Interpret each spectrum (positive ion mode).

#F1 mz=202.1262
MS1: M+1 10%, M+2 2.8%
strong (>30%): 138.1279 [C9H16N+ (loss of CH4OS)] 202.1263 [precursor]
medium (5-30%): 65.0058 79.0543 [C6H7+] 82.0652 [C5H8N+] 93.0701 [C7H9+] 96.0810 [C6H10N+] 121.1012 [C9H13+ (loss of CH7NOS)]
weak (<5%): 55.0546 58.0655 72.0809 81.0701 [C6H9+] 95.0856 [C7H11+] 97.1013
Interpretation: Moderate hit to 9-methanesulfinylnonanenitrile, CS(=O)CCCCCCCCC#N; C10H19NOS as [M+H]+. The formula is firmer than the structure. Class: Organosulfur compounds / Sulfoxides. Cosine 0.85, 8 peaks. Eluted at 535 s. CE 30.

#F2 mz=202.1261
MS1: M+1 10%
strong (>30%): 138.1278 [C9H16N+ (*CCCCCCCCC#N)] 202.1262 [precursor]
medium (5-30%): 65.0058 82.0653 [C5H8N+ (*CCCCC#N)] 93.0700 [C7H9+] 96.0808 [C6H10N+ (*CCCCCC#N)] 121.1013 [C9H13+ (loss of CH7NOS)]
weak (<5%): 58.0654 67.0544 72.0808 79.0544 [C6H7+] 81.0700 [C6H9+] 95.0856 [C7H11+]
Interpretation: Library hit: 9-methanesulfinylnonanenitrile; C10H19NOS; [M+H]+; CS(=O)CCCCCCCCC#N. (Organosulfur compounds > Sulfoxides). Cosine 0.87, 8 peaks. Eluted at 527 s. CE 30.

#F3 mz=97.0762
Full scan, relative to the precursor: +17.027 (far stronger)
strong (>30%): 97.0762 [precursor]
medium (5-30%): 55.0295 [C2H3N2+ (loss of C3H6)]
weak (<5%): 60.9520 62.0862 69.0447 [C3H5N2+ (loss of C2H4)]
Interpretation: C5H9N2+; most likely C5H8N2 as [M+H]+. No structure assigned. Likely class: Organonitrogen compounds. Confidence 0.94. Eluted at 534 s. CE 30.
Possible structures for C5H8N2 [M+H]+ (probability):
  Pyrrolidine-1-carbonitrile, N#CN1CCCC1 37%
  2-methylpropanimidoyl cyanide, CC(C)C(=N)C#N 10%
  butanimidoyl cyanide, CCCC(=N)C#N 6%
  something else 47%

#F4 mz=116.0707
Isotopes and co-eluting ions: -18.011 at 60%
strong (>30%): 70.0653 [C4H8N+ (loss of CH2O2)]
medium (5-30%): 116.0707 [precursor]
weak (<5%): 73.0844
Interpretation: Composition C5H10NO2+; not identified further. Likely class: Carboxylic acids and derivatives. Possibly formed in the source. Confidence 1.00. Eluted at 529 s. CE 30.

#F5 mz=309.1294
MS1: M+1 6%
strong (>30%): 84.0445 [C4H6NO+] 101.0710 [C4H9N2O+] 130.0499 [C5H8NO3+] 147.0764 [C5H11N2O3+] 274.0922 [C11H16NO7+ (loss of H2O + NH3)] 291.1187 [C11H19N2O7+ (loss of H2O)] 309.1295 [precursor]
medium (5-30%): 69.0336 [C4H5O+] 85.0284 [C4H5O2+] 97.0285 [C5H5O2+] 102.0550 [C4H8NO2+] 127.0390 [C6H7O3+] 129.0659 [C5H9N2O2+] 145.0491 [C6H9O4+] 238.0705 [C11H12NO5+ (loss of H9NO3)] 273.1089 [C11H17N2O6+ (loss of 2 H2O)]
weak (<5%): 196.0609 [C9H10NO4+] 225.0864 [C10H13N2O4+ (loss of CH8O4)]
Interpretation: C11H21N2O8+; most likely C11H20N2O8 as [M+H]+. No structure assigned. Likely class: Carboxylic acids and derivatives. Confidence 1.00. Eluted at 526 s. CE 30.
Possible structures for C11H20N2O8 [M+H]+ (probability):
  NC(=O)CCC(N)C(=O)OC(C=O)C(O)C(O)C(O)CO 20%
  something else 80%

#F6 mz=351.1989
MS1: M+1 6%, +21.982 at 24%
strong (>30%): 159.0766 [C6H11N2O3+] 176.1032 [C6H14N3O3+]
medium (5-30%): 70.0651 [C4H8N+] 113.0707 [C5H9N2O+] 159.9901 174.0336 315.0119
weak (<5%): 115.0867 [C5H11N2O+]
Interpretation: Composition C12H27N6O6+; not identified further. Likely class: Carboxylic acids and derivatives. Confidence 1.00. Eluted at 525 s. CE 30.

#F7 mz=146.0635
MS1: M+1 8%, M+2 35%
strong (>30%): 55.0547 [C4H7+ (loss of C2H5NOS)] 61.0108 [C2H5S+ (loss of C4H7NO)] 72.0809 [C4H10N+ (loss of C2H2OS)] 82.0651 [C5H8N+ (loss of CH4OS)] 87.0263 [C4H7S+ (loss of C2H5NO)] 98.0602 [C5H8NO+ (loss of CH4S)] 101.0423 [C5H9S+ (loss of CH3NO)] 146.0633 [precursor]
medium (5-30%): 65.0059 [CH5OS+ (loss of C5H7N)] 75.0265 [C3H7S+ (loss of C3H5NO)] 81.0337 [C5H5O+ (loss of CH7NS)] 119.1069 129.0375 [C6H9OS+ (loss of NH3)]
Interpretation: Composition C6H12NOS+; not identified further. Likely class: Sulfoxides. Confidence 1.00. Eluted at 532 s. CE 30.

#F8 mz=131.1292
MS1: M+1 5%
strong (>30%): 60.0559 72.0809 [C4H10N+ (loss of CH5N3)]
medium (5-30%): 114.1028 [C5H12N3+ (loss of NH3)] 131.1292 [precursor]
Interpretation: Composition C5H15N4+; not identified further. Likely class: Organonitrogen compounds. Possibly formed in the source. Confidence 1.00. Eluted at 532 s. CE 30.

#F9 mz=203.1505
strong (>30%): 116.0707 [C5H10NO2+ (loss of C3H9N3)] 203.1501 [precursor]
medium (5-30%): 70.0653 [C4H8N+] 71.0605 [C3H7N2+] 88.0870 [C3H10N3+] 112.1121 115.0867 [C5H11N2O+ (loss of C3H8N2O)] 129.1385 133.0972 [C5H13N2O2+ (loss of C3H6N2)] 158.1288 [C7H16N3O+ (loss of CH3NO)] 172.1081 [C7H14N3O2+ (loss of CH5N)]
weak (<5%): 72.0806 [C4H10N+] 139.1309 158.0923
Interpretation: C8H18N4O2, seen as [M+H]+. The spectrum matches Symmetric dimethylarginine, CN=C(NC)NCCCC(N)C(=O)O (MSI level 2). Could also be N,N-dimethylarginine (CN(C)C(N)=NCCCC(N)C(=O)O). (Carboxylic acids and derivatives). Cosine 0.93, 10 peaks. Eluted at 530 s. CE 30.

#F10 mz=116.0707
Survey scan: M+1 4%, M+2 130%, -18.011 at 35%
strong (>30%): 70.0652 [C4H8N+ (loss of CH2O2)]
medium (5-30%): 116.0707 [precursor]
Interpretation: Composition C5H10NO2+; not identified further. Likely class: Carboxylic acids and derivatives. Possibly formed in the source. Confidence 1.00. Eluted at 533 s. CE 30.

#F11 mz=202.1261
strong (>30%): 138.1279 [C9H16N+ (*CCCCCCCCC#N)] 202.1262 [precursor]
medium (5-30%): 65.0058 82.0652 [C5H8N+ (*CCCCC#N)] 93.0700 [C7H9+] 96.0807 [C6H10N+ (*CCCCCC#N)] 121.1012 [C9H13+ (loss of CH7NOS)]
weak (<5%): 56.0497 79.0543 [C6H7+] 81.0699 [C6H9+] 95.0854 [C7H11+]
Interpretation: Neutral formula C10H19NOS ([M+H]+); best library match 9-methanesulfinylnonanenitrile, SMILES CS(=O)CCCCCCCCC#N. Belongs to Organosulfur compounds > Sulfoxides. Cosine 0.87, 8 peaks. Eluted at 531 s. CE 30.

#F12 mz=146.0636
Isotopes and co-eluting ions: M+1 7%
strong (>30%): 55.0546 [C4H7+ (loss of C2H5NOS)] 61.0108 [C2H5S+ (loss of C4H7NO)] 82.0652 [C5H8N+ (loss of CH4OS)] 87.0262 [C4H7S+ (loss of C2H5NO)] 98.0602 [C5H8NO+ (loss of CH4S)] 101.0420 [C5H9S+ (loss of CH3NO)] 146.0636 [precursor]
medium (5-30%): 51.0274 58.9949 [C2H3S+ (loss of C4H9NO)] 65.0059 [CH5OS+ (loss of C5H7N)] 72.0809 [C4H10N+ (loss of C2H2OS)] 75.0262 [C3H7S+ (loss of C3H5NO)] 81.0335 [C5H5O+ (loss of CH7NS)] 90.0810 129.0376 [C6H9OS+ (loss of NH3)]
Interpretation: Composition C6H12NOS+; not identified further. Likely class: Sulfoxides. Confidence 1.00. Eluted at 526 s. CE 30.

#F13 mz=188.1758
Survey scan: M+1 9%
strong (>30%): 72.0809 [C4H10N+ (*CCCCN)] 100.0758 [C5H10NO+ (*CCCNC(C)=O)] 171.1492 [C9H19N2O+ (loss of NH3)] 188.1758 [precursor]
medium (5-30%): 117.1023 [C5H13N2O+ (*NCCCNC(C)=O)]
Interpretation: [M+H]+ of N1-Acetylspermidine (C9H21N3O); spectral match. C(CNCCCCN)CNC(C)=O. (Carboximidic acids and derivatives). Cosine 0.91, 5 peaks. Eluted at 527 s. CE 30.

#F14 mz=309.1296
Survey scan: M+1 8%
strong (>30%): 84.0445 [C4H6NO+] 101.0710 [C4H9N2O+] 130.0500 [C5H8NO3+] 147.0764 [C5H11N2O3+] 274.0923 [C11H16NO7+ (loss of H2O + NH3)] 291.1190 [C11H19N2O7+ (loss of H2O)] 309.1299 [precursor]
medium (5-30%): 69.0337 [C4H5O+] 85.0286 [C4H5O2+] 97.0287 [C5H5O2+] 127.0393 [C6H7O3+] 129.0659 [C5H9N2O2+] 196.0608 [C9H10NO4+] 208.0610 [C10H10NO4+] 225.0872 [C10H13N2O4+ (loss of CH8O4)] 238.0721 [C11H12NO5+ (loss of H9NO3)] 273.1090 [C11H17N2O6+ (loss of 2 H2O)]
weak (<5%): 102.0551
Interpretation: C11H21N2O8+; most likely C11H20N2O8 as [M+H]+. No structure assigned. Likely class: Carboxylic acids and derivatives. Confidence 1.00. Eluted at 533 s. CE 30.
Possible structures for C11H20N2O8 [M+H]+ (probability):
  NC(=O)CCC(N)C(=O)OC(C=O)C(O)C(O)C(O)CO 20%
  something else 80%

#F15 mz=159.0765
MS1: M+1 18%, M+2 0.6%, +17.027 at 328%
strong (>30%): 70.0652 [C4H8N+ (loss of C2H3NO3)] 113.0709 [C5H9N2O+ (loss of CH2O2)] 159.0764 [precursor]
medium (5-30%): 96.0525 114.0551 [C5H8NO2+ (loss of CH3NO)] 115.0867 [C5H11N2O+ (loss of CO2)] 142.0040
weak (<5%): 86.0601 [C4H8NO+ (loss of C2H3NO2)] 106.0482 116.0707 [C5H10NO2+ (loss of HNCO)] 141.0659 [C6H9N2O2+ (loss of H2O)]
Interpretation: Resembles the [M+H]+ spectrum of Citrulline (N=C(O)NCCCC(N)C(=O)O, m/z 176.1030); the precursor differs by -H3N. That gives C6H11N2O3+. Suggests ammonia lost, in the source or from an ammonium adduct. The formula is firmer than the structure. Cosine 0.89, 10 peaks. Eluted at 527 s. CE 30.

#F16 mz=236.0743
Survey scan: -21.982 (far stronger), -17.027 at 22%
strong (>30%): 219.0479 [C12H11O2S+ (loss of NH3)]
medium (5-30%): 95.0498 [C6H7O+] 141.0004 [C6H5O2S+ (*S(=O)(=O)c1ccccc1)] 190.0534 200.2283 210.9539
Interpretation: Best structure, with high confidence: Diphenylsulfone, O=S(=O)(c1ccccc1)c1ccccc1 (C12H10O2S, [M+NH4]+). Likely class: Benzene and substituted derivatives. Confidence 0.94. Eluted at 532 s. CE 30.
Possible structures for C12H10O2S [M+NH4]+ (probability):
  Diphenylsulfone, O=S(=O)(c1ccccc1)c1ccccc1 94%
  something else 6%

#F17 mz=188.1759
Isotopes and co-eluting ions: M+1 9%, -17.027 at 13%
strong (>30%): 171.1493 [C9H19N2O+ (loss of NH3)] 188.1759 [precursor]
medium (5-30%): 58.0654 [C3H8N+] 72.0809 [C4H10N+] 112.1120 [C7H14N+ (loss of C2H8N2O)] 114.0915 [C6H12NO+ (*CCCCN=C(C)O)] 131.1179 [C6H15N2O+ (*NCCCCN=C(C)O)] 170.1177
weak (<5%): 84.0811 [C5H10N+] 100.0759 [C5H10NO+ (*CCCN=C(C)O)] 107.0856 124.1121 125.0962 143.1178 [C7H15N2O+ (loss of C2H7N)] 171.1212
Interpretation: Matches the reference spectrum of N8-Acetylspermidine. Formula C9H21N3O, ion [M+H]+, structure C(CCN=C(C)O)CNCCCN. No standard was run, so an isomer is possible. Belongs to Organic acids and derivatives / Carboximidic acids and derivatives. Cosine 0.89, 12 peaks. Eluted at 534 s. CE 30.

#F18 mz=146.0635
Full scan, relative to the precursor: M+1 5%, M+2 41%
strong (>30%): 55.0545 [C4H7+ (loss of C2H5NOS)] 61.0108 [C2H5S+ (loss of C4H7NO)] 82.0652 [C5H8N+ (loss of CH4OS)] 87.0263 [C4H7S+ (loss of C2H5NO)] 98.0598 [C5H8NO+ (loss of CH4S)] 101.0419 [C5H9S+ (loss of CH3NO)] 146.0633 [precursor]
medium (5-30%): 65.0058 [CH5OS+ (loss of C5H7N)] 69.1022 70.0653 [C4H8N+ (loss of C2H4OS)]
Interpretation: Composition C6H12NOS+; not identified further. Likely class: Sulfoxides. Confidence 1.00. Eluted at 529 s. CE 30.

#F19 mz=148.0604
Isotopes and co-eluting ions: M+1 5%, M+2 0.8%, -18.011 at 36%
strong (>30%): 84.0445 [C4H6NO+ (loss of CH2O2 + H2O)]
medium (5-30%): 102.0553 [C4H8NO2+ (loss of CH2O2)] 130.0500 [C5H8NO3+ (loss of H2O)]
weak (<5%): 54.9543 148.0601 [precursor]
Interpretation: Best structure, with high confidence: glutamic acid, NC(CCC(=O)O)C(=O)O (C5H9NO4, [M+H]+). Likely class: Carboxylic acids and derivatives. Confidence 0.94. Eluted at 527 s. CE 30.
Possible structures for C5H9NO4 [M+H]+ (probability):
  glutamic acid, NC(CCC(=O)O)C(=O)O 94%
  something else 6%

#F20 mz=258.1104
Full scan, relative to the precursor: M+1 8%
strong (>30%): 104.1071 [C5H14NO+] 258.1104 [precursor]
medium (5-30%): 86.0965 [C5H12N+] 125.0000 [C2H6O4P+] 184.0736 [C5H15NO4P+ (loss of C3H6O2)]
Interpretation: C8H21NO6P, seen as [M]+. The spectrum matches Glycero-3-phosphocholine, C[N+](C)(C)CCOP(=O)(O)OCC(O)CO (MSI level 2). Compound class: Lipids and lipid-like molecules > Glycerophospholipids. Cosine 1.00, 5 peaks. Eluted at 527 s. CE 30.

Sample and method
Source: Arabidopsis thaliana
Acquired on: Thermo Q Exactive HF hybrid Orbitrap
Sample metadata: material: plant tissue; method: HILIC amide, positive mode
Study: Arabidopsis Nit1 knockout metabolomics
